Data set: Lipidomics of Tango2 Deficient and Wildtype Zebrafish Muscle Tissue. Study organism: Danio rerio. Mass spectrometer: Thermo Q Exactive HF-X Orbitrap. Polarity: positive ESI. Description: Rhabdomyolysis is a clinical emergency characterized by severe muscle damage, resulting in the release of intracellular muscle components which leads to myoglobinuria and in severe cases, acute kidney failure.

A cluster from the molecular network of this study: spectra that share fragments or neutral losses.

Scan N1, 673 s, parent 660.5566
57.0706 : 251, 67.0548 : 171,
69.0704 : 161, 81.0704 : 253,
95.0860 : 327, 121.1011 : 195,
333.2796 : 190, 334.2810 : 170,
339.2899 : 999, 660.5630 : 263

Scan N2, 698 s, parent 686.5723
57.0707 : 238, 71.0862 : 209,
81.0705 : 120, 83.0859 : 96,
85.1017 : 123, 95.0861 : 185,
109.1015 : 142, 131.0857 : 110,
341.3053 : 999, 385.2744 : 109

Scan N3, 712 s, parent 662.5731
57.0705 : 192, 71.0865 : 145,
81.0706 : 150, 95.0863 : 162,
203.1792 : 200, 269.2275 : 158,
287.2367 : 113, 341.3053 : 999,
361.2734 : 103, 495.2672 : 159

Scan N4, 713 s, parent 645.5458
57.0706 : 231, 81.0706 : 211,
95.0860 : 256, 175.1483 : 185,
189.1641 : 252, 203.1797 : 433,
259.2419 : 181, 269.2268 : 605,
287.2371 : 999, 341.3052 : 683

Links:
N2 vs N3: delta m/z 23.9991, +C2
N3 vs N4: delta m/z 17.0273, +H3N
N3 vs N1: delta m/z 2.0165, +H2

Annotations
N3: C41H72O5, [M+NH4]+: DG 18:0_20:4 or an isomer (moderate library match). Double-bond positions are not determined.
N2: Level 3: DG 18:0_22:6 | C43H72O5 | [M+NH4]+.
N4: Ion C41H73O5+, likely [M+H]+ of C41H72O5; structure open.
N1: Ion C41H74NO5+, likely [M+NH4]+ of C41H70O5; structure open.
